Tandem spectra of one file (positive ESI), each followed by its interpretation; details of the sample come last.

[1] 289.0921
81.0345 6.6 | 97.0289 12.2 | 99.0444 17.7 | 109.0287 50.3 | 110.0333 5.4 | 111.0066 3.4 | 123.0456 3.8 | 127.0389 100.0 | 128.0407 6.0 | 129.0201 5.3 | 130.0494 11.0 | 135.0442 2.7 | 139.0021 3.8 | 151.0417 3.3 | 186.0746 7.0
Assigned ions: 127.0389 C6H7O3+, 109.0287 C6H5O2+. Ion formula C12H17O8+; adduct and structure open. Retention 0.3 min.

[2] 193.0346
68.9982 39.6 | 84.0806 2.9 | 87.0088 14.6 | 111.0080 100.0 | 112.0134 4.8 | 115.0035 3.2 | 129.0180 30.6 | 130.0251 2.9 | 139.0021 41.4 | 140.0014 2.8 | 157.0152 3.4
Peaks explained: 129.0180 C5H5O4+, 111.0080 C5H3O3+. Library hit: Citric acid; C6H8O7; [M+H]+; O=C(O)CC(O)(CC(=O)O)C(=O)O. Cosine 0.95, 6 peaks. Retention 0.3 min.

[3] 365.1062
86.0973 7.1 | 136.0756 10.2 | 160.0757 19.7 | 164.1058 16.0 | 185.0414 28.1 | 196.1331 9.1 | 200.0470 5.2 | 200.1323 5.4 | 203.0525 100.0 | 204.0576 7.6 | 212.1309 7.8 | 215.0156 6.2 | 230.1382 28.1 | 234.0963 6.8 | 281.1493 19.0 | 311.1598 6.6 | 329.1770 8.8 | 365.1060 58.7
Assigned ions: 203.0525 C6H12NaO6+, 185.0414 C6H10NaO5+. Ion formula C12H22NaO11+; adduct and structure open. Retention 0.4 min.

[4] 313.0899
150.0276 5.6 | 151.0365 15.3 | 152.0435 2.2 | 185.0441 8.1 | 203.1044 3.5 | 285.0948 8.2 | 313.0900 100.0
Peaks explained: 285.0948 C11H18NaO7+, 185.0441 C8H9O5+, 151.0365 C6H8NaO3+. C12H18NaO8+; most likely C12H18O8 as [M+Na]+. No structure assigned. Retention 0.7 min.
Ranked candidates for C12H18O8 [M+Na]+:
  2,5-dimethyl-4-hydroxy-3(2H)-furanone beta-glucopyranoside, CC1=C(OC2OC(CO)C(O)C(O)C2O)C(=O)C(C)O1: 0.46
  CC1=C(OC2OC(CO)C(O)C(O)C2O)OC(C)C1=O: 0.04
  other: 0.50

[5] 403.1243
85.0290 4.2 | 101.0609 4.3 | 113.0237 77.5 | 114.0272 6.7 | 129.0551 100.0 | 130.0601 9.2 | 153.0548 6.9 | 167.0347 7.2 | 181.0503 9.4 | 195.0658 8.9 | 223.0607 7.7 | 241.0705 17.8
Assigned ions: 241.0705 C11H13O6+, 129.0551 C6H9O3+, 113.0237 C5H5O3+. C17H23O11+; most likely C17H22O11 as [M+H]+. No structure assigned. Retention 1.1 min.

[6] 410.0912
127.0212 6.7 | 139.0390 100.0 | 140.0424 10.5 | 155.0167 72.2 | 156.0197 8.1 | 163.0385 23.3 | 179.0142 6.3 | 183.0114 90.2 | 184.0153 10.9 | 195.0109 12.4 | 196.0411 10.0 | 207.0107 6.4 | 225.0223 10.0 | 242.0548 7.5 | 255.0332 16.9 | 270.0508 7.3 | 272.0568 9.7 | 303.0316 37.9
Fragments: 183.0114 C8H7O3S+, 139.0390 C7H7O3+. Ion formula C18H20NO8S+; adduct and structure open. Class: Flavonoids. Retention 2.0 min.

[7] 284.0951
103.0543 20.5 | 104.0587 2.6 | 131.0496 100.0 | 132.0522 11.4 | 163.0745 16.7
Peaks explained: 131.0496 C9H7O+, 103.0543 C8H7+. Ion formula C13H18NO4S+; adduct and structure open. Retention 2.8 min.

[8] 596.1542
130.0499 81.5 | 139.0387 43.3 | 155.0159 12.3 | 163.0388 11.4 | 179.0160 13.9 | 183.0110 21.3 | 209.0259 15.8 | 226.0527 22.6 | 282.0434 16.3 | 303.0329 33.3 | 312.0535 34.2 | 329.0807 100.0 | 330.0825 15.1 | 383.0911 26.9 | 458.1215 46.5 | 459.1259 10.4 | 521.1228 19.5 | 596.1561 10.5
Main product ions: 329.0807 C13H17N2O6S+, 130.0499 C5H8NO3+. C25H30N3O12S+; most likely C25H29N3O12S as [M+H]+. No structure assigned. Class: Carboxylic acids and derivatives. Retention 3.0 min.
Ranked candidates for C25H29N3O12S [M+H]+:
  NC(CCC(=O)NC(CSc1cc(C2Oc3cc(O)cc(O)c3CC2O)cc(O)c1O)C(=O)NCC(=O)O)C(=O)O (in silico): 0.08
  NC(CCC(=O)NC(CSc1c(C2Oc3cc(O)cc(O)c3CC2O)ccc(O)c1O)C(=O)NCC(=O)O)C(=O)O (in silico): 0.07
  other: 0.85

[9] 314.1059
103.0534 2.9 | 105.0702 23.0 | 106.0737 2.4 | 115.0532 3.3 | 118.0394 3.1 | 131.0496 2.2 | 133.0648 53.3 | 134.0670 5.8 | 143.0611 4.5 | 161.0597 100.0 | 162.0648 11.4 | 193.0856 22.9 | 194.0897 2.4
Fragments: 193.0856 C11H13O3+, 161.0597 C10H9O2+, 133.0648 C9H9O+, 105.0702 C8H9+. Ion formula C14H20NO5S+; adduct and structure open. Retention 3.1 min.

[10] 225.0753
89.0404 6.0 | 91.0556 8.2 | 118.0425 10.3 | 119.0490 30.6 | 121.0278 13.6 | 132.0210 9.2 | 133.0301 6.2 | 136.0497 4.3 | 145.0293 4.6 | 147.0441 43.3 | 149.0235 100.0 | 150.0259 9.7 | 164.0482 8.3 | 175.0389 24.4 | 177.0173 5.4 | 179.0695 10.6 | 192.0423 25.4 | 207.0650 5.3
Marker ions: 147.0441 coumaroyl acylium. [M+H]+ of C11H12O5. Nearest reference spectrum Sinapic acid, COc1cc(C=CC(=O)O)cc(OC)c1O; the fit is partial, so an isomer is as likely. Compound class: Phenylpropanoids and polyketides > Cinnamic acids and derivatives. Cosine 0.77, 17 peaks. Retention 3.1 min.

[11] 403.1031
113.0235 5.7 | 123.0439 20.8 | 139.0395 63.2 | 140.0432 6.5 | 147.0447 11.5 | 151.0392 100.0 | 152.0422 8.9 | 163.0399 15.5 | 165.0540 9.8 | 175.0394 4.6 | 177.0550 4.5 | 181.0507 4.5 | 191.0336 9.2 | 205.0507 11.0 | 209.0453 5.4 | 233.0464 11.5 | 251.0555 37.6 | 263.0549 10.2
Peaks explained: 251.0555 C12H11O6+, 163.0399 C9H7O3+, 151.0392 C8H7O3+, 147.0447 C9H7O2+, 139.0395 C7H7O3+, 123.0439 C7H7O2+. C20H19O9+; most likely C20H18O9 as [M+H]+. No structure assigned. Retention 3.4 min.
Ranked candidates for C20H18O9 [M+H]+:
  O=C1COC(Cc2c(O)cc(O)c3c2OC(c2ccc(O)c(O)c2)C(O)C3)=C1O: 0.15
  O=C1COC(Cc2c(O)cc3c(c2O)CC(O)C(c2ccc(O)c(O)c2)O3)=C1O: 0.10
  other: 0.75

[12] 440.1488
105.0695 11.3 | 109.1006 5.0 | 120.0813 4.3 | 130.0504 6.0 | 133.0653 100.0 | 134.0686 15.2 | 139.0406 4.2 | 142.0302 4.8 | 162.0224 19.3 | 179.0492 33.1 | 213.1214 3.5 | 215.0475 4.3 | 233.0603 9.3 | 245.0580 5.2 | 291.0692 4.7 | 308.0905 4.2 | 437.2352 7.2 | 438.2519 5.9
Fragments: 291.0692 C15H15O4S+, 162.0224 C5H8NO3S+, 133.0653 C9H9O+, 130.0504 C5H8NO3+, 109.1006 C8H13+, 105.0695 C8H9+. C19H26N3O7S+; most likely C19H25N3O7S as [M+H]+. No structure assigned. Retention 3.4 min.
Ranked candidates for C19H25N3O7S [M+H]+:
  O=C(O)CNC(=O)C(CS)NC(=O)CCC(NCC=Cc1ccc(O)cc1)C(=O)O (in silico): 0.18
  NC(CCC(=O)NC(CSC(CC=O)c1ccccc1)C(=O)NCC(=O)O)C(=O)O: 0.13
  NC(CCC(=O)NC(CSCC=Cc1ccc(O)cc1)C(=O)NCC(=O)O)C(=O)O: 0.09
  other: 0.60

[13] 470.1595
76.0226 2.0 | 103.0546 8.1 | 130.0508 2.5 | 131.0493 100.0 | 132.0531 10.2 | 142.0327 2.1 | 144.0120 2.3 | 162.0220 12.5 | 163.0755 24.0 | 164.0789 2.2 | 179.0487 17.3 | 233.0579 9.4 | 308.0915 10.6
Peaks explained: 163.0755 C10H11O2+, 162.0220 C5H8NO3S+, 131.0493 C9H7O+, 103.0546 C8H7+. C20H28N3O8S+; most likely C20H27N3O8S as [M+H]+. No structure assigned. Class: Carboxylic acids and derivatives. Retention 3.5 min.
Ranked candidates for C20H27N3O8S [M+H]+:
  COc1cc(C=CCSCC(NC(=O)CCC(N)C(=O)O)C(=O)NCC(=O)O)ccc1O: 0.23
  COc1cc(C=CCNC(CCC(=O)NC(CS)C(=O)NCC(=O)O)C(=O)O)ccc1O (in silico): 0.05
  other: 0.72

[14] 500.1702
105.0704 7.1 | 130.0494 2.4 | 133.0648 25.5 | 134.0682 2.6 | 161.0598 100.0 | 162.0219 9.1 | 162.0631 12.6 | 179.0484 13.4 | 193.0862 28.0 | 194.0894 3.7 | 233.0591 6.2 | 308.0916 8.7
Fragment formulas: 193.0862 C11H13O3+, 161.0598 C10H9O2+. C21H30N3O9S+; most likely C21H29N3O9S as [M+H]+. No structure assigned. Retention 3.6 min.
Ranked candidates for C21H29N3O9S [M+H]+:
  S-sinapylglutathione, COc1cc(C=CCSCC(NC(=O)CCC(N)C(=O)O)C(=O)NCC(=O)O)cc(OC)c1O: 0.43
  sinapyl-glutathione, COc1cc(C=CCNC(CCC(=O)NC(CS)C(=O)NCC(=O)O)C(=O)O)cc(OC)c1O: 0.06
  other: 0.51

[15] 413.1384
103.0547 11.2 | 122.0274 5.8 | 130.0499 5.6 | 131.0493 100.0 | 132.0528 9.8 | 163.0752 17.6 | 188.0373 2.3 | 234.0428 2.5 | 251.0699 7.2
Main product ions: 163.0752 C10H11O2+, 131.0493 C9H7O+, 103.0547 C8H7+. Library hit: COc1cc(C=CCNC(CCC(=O)NC(CS)C(=O)O)C(=O)O)ccc1O; C18H24N2O7S; [M+H]+. Retention 3.6 min.

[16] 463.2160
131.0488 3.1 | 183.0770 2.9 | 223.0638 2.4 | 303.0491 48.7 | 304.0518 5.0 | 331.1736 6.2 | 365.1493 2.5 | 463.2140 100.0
Unassigned. Retention 3.8 min.

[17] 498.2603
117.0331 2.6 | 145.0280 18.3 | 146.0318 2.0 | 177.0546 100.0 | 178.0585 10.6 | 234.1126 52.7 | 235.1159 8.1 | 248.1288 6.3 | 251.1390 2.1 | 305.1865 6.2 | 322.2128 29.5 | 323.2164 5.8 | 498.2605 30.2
Losses: C10H8O3 (a feruloyl unit) to 322.2128. Characteristic ions: 177.0546 feruloyl acylium. Neutral formula C27H35N3O6 ([M+H]+); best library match Di-feruloyl-spermidine, SMILES COc1cc(C=CC(=O)NCCCCNCCCNC(=O)C=Cc2ccc(O)c(OC)c2)ccc1O. Stereochemistry is not determined. Belongs to Benzenoids / Phenols. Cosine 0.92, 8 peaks. Retention 3.9 min.

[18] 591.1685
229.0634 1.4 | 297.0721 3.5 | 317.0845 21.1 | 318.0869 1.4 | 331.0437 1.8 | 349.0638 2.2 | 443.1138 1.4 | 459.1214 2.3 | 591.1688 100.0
Peaks explained: 331.0437 C14H12NaO8+, 317.0845 C11H18NaO9+, 229.0634 C15H10NaO+. C26H32NaO14+; most likely C26H32O14 as [M+Na]+. No structure assigned. Retention 4.0 min.
Ranked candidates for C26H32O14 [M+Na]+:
  O=C(CCc1ccc(O)cc1)c1c(O)cc(O)cc1OC1OC(COC2OCC(O)C(O)C2O)C(O)C(O)C1O: 0.07
  Phloretin xylosyl-galactoside, O=C(CCc1ccc(O)cc1)c1c(O)cc(O)cc1OC1OC(CO)C(O)C(O)C1OC1OC(CO)C(O)C1O: 0.04
  other: 0.89

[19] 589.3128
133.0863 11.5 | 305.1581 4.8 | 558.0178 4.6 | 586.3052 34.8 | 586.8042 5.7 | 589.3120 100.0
Unassigned. Retention 4.3 min.

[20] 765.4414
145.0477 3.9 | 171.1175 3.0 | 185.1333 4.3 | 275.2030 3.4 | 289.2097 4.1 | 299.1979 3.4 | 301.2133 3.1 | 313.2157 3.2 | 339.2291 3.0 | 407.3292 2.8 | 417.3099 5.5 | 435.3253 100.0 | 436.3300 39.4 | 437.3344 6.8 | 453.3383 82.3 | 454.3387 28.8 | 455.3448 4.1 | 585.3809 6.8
Peaks explained: 585.3809 C35H53O7+, 453.3383 C30H45O3+, 435.3253 C30H43O2+. Ion formula C41H65O13+; adduct and structure open. Retention 5.1 min.

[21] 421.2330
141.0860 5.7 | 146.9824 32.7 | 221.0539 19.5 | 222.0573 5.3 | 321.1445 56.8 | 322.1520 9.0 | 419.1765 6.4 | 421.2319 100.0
Main product ions: 321.1445 C12H27NaO6P+, 146.9824 C2H5NaO4P+. C18H39NaO7P+; most likely C18H39O7P as [M+Na]+. No structure assigned. Class: Organic phosphoric acids and derivatives. Retention 7.3 min.
Ranked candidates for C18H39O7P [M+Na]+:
  Tri(butoxyethyl)phosphate, CCCCOCCOP(=O)(OCCOCCCC)OCCOCCCC: 0.17
  other: 0.83

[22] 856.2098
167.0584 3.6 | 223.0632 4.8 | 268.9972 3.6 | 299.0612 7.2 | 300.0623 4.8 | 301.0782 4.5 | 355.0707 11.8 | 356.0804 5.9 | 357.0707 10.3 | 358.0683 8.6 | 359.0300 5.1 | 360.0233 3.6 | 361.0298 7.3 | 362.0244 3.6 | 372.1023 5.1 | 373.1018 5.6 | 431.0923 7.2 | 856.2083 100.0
Unassigned. Retention 10.9 min.

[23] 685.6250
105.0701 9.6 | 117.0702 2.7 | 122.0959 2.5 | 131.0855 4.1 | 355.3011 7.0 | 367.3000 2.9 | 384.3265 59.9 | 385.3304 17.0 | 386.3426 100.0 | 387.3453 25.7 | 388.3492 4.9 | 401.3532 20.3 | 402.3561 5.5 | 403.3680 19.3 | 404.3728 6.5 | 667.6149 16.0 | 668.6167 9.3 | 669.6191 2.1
Peaks explained: 403.3680 C26H47N2O+, 401.3532 C26H45N2O+, 386.3426 C26H44NO+, 384.3265 C26H42NO+. Best ion formula, uncertain: C44H81N2O3+. Retention 11.1 min.
Ranked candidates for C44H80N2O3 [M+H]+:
  CCCCCCCCCCCCCCCCCC(=O)NCc1cccc(CNC(=O)CCCCCCCCCCC(O)CCCCCC)c1: 0.26
  other: 0.74

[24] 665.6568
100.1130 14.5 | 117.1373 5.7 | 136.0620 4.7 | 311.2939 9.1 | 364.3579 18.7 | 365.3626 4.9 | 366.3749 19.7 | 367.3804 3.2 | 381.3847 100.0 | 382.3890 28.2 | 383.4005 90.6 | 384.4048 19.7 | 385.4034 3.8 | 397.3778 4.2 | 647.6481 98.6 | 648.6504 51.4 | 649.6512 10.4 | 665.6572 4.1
Main product ions: 647.6481 C42H83N2O2+, 383.4005 C24H51N2O+, 381.3847 C24H49N2O+, 364.3579 C24H46NO+, 100.1130 C6H14N+. C42H85N2O3+; most likely C42H84N2O3 as [M+H]+. No structure assigned. Class: Fatty Acyls. Retention 11.3 min.
Ranked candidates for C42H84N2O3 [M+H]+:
  CCCCCCCCCCCCCCCCCC(=O)NCCCCCCNC(=O)CCCCCCCCCCC(O)CCCCCC (in silico): 0.19
  other: 0.81

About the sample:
Source given for the study: food metagenome
Mass spectrometer: maXis
Study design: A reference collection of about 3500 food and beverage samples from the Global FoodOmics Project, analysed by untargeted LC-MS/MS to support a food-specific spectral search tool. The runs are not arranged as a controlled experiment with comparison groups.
Material: food and beverage
Method: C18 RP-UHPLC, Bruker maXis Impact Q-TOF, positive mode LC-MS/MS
Extract: ethanol
Data set: Global Foodomics dataset 3500
Keywords: food
